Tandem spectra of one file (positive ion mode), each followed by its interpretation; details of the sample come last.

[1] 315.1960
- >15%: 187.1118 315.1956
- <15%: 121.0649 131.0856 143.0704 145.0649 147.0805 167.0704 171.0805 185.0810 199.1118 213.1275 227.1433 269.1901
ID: Formula C20H26O3, ion [M+H]+. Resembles 1,4a-dimethyl-9-oxo-7-propan-2-yl-3,4,10,10a-tetrahydro-2H-phenanthrene-1-carboxylic acid (CC(C)c1ccc2c(c1)C(=O)CC1C(C)(C(=O)O)CCCC21C) but not peak for peak; possibly an isomer. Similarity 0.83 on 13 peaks. Retention 610 s.

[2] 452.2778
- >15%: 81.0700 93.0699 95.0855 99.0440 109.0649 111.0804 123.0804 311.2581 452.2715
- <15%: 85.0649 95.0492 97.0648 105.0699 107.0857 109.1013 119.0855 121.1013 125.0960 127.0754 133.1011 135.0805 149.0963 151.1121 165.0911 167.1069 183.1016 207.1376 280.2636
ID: lysophosphatidylethanolamine; LPE 16:1; C21H42NO7P; [M+H]+. Retention 591 s.

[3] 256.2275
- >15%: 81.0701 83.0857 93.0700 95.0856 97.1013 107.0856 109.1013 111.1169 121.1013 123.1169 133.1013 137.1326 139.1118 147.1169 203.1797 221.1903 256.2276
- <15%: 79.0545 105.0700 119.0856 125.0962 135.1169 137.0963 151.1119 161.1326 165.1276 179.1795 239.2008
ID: Composition C15H30NO2+; not identified further. Retention 610 s.

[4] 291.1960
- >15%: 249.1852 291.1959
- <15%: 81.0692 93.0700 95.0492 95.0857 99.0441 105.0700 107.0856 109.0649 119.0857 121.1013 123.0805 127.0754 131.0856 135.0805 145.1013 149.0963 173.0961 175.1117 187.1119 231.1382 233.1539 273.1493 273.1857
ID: Composition C18H27O3+; not identified further. Retention 609 s.

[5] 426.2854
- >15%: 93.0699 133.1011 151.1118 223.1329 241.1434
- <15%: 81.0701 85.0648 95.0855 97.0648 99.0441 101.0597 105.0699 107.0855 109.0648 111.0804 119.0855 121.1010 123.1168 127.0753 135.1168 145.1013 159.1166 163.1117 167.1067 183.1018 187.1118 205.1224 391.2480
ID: Composition C23H40NO6+; not identified further. Retention 588 s.

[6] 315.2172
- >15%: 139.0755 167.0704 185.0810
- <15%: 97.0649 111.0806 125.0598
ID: Ion C17H31O5+, likely [M+H]+ of C17H30O5; structure open. Retention 603 s.

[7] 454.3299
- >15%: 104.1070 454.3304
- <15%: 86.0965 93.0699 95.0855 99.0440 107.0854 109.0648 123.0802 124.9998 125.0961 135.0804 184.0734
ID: Composition C22H49NO6P+; not identified further. Likely class: Glycerophospholipids. Retention 591 s.

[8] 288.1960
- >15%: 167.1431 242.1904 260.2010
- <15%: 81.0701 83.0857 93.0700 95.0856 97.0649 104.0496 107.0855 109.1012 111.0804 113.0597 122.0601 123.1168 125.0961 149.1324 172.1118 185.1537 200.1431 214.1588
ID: Composition C18H26NO2+; not identified further. Retention 597 s.

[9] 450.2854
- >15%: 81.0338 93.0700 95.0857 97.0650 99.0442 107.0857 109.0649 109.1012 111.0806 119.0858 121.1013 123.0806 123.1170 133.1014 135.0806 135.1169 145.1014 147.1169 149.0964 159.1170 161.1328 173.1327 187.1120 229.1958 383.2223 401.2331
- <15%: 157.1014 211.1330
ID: Composition C25H40NO6+; not identified further. Retention 611 s.

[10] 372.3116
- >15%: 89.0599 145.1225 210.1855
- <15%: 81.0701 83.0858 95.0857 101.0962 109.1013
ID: Composition C21H42NO4+; not identified further. Retention 614 s.

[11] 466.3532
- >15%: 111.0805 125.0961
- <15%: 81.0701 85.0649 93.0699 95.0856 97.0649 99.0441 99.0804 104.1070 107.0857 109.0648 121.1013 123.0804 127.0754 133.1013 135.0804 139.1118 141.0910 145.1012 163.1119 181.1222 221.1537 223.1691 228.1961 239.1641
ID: Ion formula probably C27H48NO5+. Retention 589 s.

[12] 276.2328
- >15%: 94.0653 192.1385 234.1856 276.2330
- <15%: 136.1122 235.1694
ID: Ion C18H30NO+, likely [M+H]+ of C18H29NO; structure open. Retention 618 s.
Possible structures for C18H29NO [M+H]+ (probability): N-[2,6-di(propan-2-yl)phenyl]hexanamide, CCCCCC(=O)Nc1c(C(C)C)cccc1C(C)C: 0.43 | N-(4-propan-2-ylphenyl)nonanamide, CCCCCCCCC(=O)Nc1ccc(C(C)C)cc1: 0.07 | not listed: 0.50

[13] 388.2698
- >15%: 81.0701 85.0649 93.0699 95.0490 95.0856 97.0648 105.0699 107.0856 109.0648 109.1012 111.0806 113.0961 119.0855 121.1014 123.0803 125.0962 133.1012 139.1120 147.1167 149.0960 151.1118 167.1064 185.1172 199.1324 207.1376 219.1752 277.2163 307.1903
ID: Ion C20H38NO6+, likely [M+NH4]+ of C20H34O6; structure open. Retention 588 s.

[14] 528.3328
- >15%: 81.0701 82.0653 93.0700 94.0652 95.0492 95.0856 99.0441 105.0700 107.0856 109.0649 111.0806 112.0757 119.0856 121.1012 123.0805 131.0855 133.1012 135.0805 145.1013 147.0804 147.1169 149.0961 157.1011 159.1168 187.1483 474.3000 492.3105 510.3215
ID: Composition C31H46NO6+; not identified further. Retention 586 s.

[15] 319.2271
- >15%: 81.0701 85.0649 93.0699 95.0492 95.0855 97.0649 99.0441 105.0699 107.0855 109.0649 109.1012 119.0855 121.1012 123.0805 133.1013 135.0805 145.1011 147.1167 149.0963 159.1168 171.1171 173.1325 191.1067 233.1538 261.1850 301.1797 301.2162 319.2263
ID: Composition C20H31O3+; not identified further. Retention 594 s.

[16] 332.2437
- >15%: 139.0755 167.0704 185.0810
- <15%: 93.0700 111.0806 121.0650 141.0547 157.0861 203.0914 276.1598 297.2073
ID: Ion C17H34NO5+, likely [M+NH4]+ of C17H30O5; structure open. Retention 608 s.

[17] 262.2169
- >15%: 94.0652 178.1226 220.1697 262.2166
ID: Ion C17H28NO+, likely [M+H]+ of C17H27NO; structure open. Retention 601 s.
Possible structures for C17H27NO [M+H]+ (probability): N-[2,6-di(propan-2-yl)phenyl]pentanamide, CCCCC(=O)Nc1c(C(C)C)cccc1C(C)C: 0.28 | N-[2,6-di(propan-2-yl)phenyl]-3-methylbutanamide, CC(C)CC(=O)Nc1c(C(C)C)cccc1C(C)C: 0.04 | not listed: 0.68

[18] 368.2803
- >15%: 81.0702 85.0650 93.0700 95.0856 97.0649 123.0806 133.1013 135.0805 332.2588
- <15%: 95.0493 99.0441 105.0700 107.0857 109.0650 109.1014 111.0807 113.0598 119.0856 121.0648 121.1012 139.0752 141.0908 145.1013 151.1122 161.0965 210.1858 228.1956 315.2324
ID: Composition C21H38NO4+; not identified further. Retention 609 s.

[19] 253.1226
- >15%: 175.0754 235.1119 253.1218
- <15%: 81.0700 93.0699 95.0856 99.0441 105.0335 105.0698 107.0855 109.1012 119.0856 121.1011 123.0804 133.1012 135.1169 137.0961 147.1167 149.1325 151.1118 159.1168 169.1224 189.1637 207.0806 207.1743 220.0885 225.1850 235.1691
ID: Ion C17H17O2+, likely [M+H]+ of C17H16O2; structure open. Retention 589 s.

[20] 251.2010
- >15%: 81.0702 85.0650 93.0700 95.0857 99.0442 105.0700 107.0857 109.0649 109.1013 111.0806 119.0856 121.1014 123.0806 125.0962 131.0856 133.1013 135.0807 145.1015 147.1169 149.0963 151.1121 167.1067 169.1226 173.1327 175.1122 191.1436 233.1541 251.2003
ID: Composition C16H27O2+; not identified further. Retention 613 s.

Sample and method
Source given for the study: environmental samples
MS platform: Q Exactive
Study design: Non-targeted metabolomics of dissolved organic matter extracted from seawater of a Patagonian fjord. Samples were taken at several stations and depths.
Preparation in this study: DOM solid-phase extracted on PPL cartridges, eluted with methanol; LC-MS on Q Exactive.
Setting: water depth 12 m
Extract: PPL solid-phase extraction, methanol
Material: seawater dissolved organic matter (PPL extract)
Project: DOM - Patagonia Fjord
